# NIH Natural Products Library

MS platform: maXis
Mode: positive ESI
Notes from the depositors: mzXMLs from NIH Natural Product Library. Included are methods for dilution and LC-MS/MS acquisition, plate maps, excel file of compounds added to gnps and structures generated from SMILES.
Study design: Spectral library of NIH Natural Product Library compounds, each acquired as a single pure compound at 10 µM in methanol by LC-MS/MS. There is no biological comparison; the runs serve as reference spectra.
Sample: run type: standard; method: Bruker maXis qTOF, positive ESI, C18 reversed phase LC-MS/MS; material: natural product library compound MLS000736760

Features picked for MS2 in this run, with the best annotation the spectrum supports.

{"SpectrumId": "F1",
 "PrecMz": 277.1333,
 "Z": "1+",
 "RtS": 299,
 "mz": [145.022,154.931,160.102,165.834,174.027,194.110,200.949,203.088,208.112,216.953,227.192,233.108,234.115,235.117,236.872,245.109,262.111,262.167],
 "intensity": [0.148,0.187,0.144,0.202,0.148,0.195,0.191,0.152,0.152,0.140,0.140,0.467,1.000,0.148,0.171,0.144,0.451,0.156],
 "assignment": ["","","","","","","","C16H11+ loss of C2H6N2O","C15H14N+ loss of C3H3NO","","","C16H13N2+ loss of C2H4O","","","","C17H13N2+ loss of CH4O","",""]}
The ion is C18H17N2O+.

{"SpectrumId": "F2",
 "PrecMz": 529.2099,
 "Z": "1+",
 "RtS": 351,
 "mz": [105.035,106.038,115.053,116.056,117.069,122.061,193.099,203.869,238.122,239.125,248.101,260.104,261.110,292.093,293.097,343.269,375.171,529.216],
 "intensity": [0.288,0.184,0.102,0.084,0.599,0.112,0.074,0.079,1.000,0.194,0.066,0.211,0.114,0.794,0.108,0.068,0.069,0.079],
 "assignment": ["C7H5O+ benzoyl","","","","","C7H8NO+","","","","","","C16H15NNaO+","C13H18NaO4+","C16H15NNaO3+","","","","precursor"]}
Asperphenamate, O=C(NC(COC(=O)C(Cc1ccccc1)NC(=O)c1ccccc1)Cc1ccccc1)c1ccccc1; C32H30N2O4, [M+Na]+. No standard was run. Likely class: Carboxylic acids and derivatives.
Chance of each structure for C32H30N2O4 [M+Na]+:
Asperphenamate, O=C(NC(COC(=O)C(Cc1ccccc1)NC(=O)c1ccccc1)Cc1ccccc1)c1ccccc1 (0.95)
none of these (0.05)

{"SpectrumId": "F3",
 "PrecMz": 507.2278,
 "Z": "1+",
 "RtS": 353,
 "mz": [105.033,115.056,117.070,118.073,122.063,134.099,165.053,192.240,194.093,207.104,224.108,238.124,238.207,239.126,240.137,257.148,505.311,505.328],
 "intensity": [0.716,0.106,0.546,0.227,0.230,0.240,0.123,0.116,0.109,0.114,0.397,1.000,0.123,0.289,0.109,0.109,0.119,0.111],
 "assignment": ["C7H5O+ benzoyl","C9H7+","C9H9+","","","","C9H9O3+","","","","C15H14NO+","C16H16NO+","","","C16H18NO+","C12H21N2O4+","",""]}
Asperphenamate, O=C(NC(COC(=O)C(Cc1ccccc1)NC(=O)c1ccccc1)Cc1ccccc1)c1ccccc1; C32H30N2O4, [M+H]+. No standard was run. Likely class: Carboxylic acids and derivatives.
Chance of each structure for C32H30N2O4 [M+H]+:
Asperphenamate, O=C(NC(COC(=O)C(Cc1ccccc1)NC(=O)c1ccccc1)Cc1ccccc1)c1ccccc1 (0.91)
none of these (0.09)

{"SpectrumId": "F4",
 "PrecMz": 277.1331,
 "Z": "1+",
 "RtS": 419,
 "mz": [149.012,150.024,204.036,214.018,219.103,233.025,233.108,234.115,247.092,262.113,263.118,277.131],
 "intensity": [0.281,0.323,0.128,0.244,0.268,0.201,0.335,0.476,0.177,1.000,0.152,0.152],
 "assignment": ["","","","","","","C16H13N2+ loss of C2H4O","","","","","precursor"]}
The ion is C18H17N2O+. Likely class: Indoles and derivatives.

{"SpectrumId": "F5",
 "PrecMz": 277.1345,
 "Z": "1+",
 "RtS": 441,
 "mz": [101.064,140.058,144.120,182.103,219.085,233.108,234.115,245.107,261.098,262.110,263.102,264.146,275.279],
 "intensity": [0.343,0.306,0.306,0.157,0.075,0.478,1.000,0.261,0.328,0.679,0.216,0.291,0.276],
 "assignment": ["","","","","","C16H13N2+ loss of C2H4O","","C17H13N2+ loss of CH4O","","","","",""]}
The ion is C18H17N2O+.

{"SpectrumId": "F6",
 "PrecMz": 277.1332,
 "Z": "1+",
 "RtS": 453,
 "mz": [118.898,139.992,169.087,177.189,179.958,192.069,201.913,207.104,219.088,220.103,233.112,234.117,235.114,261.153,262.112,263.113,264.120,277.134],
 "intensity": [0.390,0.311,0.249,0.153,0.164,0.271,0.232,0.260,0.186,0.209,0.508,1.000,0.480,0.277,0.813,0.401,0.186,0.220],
 "assignment": ["","","","","","","","","","","","","C17H15O+ loss of CH2N2","","","","","precursor"]}
The ion is C18H17N2O+. Likely class: Indoles and derivatives.

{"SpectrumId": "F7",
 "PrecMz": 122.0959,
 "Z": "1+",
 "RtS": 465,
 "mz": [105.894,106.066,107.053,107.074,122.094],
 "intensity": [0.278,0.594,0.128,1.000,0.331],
 "assignment": ["","C7H8N+ loss of CH4","","",""]}
C8H12N+; most likely C8H11N as [M+H]+. No structure assigned.
Chance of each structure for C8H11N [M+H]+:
N,N-Dimethylaniline, CN(C)c1ccccc1 (0.49)
3,4-Dimethylaniline, Cc1ccc(N)cc1C (0.04)
3,5-Xylidine, Cc1cc(C)cc(N)c1 (0.04)
none of these (0.43)

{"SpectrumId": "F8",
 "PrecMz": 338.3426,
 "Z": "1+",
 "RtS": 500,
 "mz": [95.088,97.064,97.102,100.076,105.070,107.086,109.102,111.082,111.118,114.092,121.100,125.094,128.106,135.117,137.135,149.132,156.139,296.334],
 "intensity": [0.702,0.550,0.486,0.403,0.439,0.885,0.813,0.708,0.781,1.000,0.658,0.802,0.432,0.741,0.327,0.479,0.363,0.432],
 "assignment": ["","","C7H13+","C5H10NO+","","C8H11+","C8H13+","C7H11O+","","C6H12NO+","C9H13+","","C7H14NO+","C10H15+","","C11H17+","","C20H42N+ loss of C2H2O"]}
C22H43NO, [M+H]+: FA 22:1 amide or an isomer (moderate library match). Class: fatty acid amide.

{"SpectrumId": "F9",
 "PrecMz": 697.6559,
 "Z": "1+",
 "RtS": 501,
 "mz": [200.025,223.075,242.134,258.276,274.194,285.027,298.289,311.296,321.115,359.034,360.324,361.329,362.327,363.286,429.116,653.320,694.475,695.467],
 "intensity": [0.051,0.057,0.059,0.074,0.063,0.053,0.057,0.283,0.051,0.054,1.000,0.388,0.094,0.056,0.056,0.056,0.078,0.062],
 "assignment": ["","","","","","","","C20H39O2+","","","","","","","","","",""]}
The ion is C44H86N2NaO2+. Another ion of the same compound would help confirm this.

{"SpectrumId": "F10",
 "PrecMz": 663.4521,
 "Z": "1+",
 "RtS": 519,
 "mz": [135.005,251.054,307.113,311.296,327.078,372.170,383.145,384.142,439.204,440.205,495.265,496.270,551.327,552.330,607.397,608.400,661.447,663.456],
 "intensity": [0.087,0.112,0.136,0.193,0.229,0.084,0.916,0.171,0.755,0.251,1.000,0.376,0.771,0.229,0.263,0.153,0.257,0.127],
 "assignment": ["","","","","","","C22H24O4P+","","C26H32O4P+","","C30H40O4P+","","C34H48O4P+","","C38H56O4P+ loss of C4H8","","","precursor"]}
Formula C42H63O4P, ion [M+H]+. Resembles Tris(2,4-di-tert-butylphenyl)phosphate (CC(C)(C)c1ccc(OP(=O)(Oc2ccc(C(C)(C)C)cc2C(C)(C)C)Oc2ccc(C(C)(C)C)cc2C(C)(C)C)c(C(C)(C)C)c1) but not peak for peak; possibly an isomer. Belongs to Organic acids and derivatives > Organic phosphoric acids and derivatives.

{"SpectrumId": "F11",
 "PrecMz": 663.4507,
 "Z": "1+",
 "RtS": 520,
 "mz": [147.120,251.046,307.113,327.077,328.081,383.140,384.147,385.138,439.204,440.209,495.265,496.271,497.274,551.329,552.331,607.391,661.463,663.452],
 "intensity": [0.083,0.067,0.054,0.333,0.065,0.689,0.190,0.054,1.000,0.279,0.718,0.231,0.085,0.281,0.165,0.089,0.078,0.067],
 "assignment": ["","","","C18H16O4P+","","C22H24O4P+","","","C26H32O4P+","","C30H40O4P+","","","C34H48O4P+","","C38H56O4P+ loss of C4H8","","precursor"]}
C42H63O4P, [M+H]+: Tris(2,4-di-tert-butylphenyl)phosphate or an isomer (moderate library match). CC(C)(C)c1ccc(OP(=O)(Oc2ccc(C(C)(C)C)cc2C(C)(C)C)Oc2ccc(C(C)(C)C)cc2C(C)(C)C)c(C(C)(C)C)c1. Class: Organic acids and derivatives > Organic phosphoric acids and derivatives.
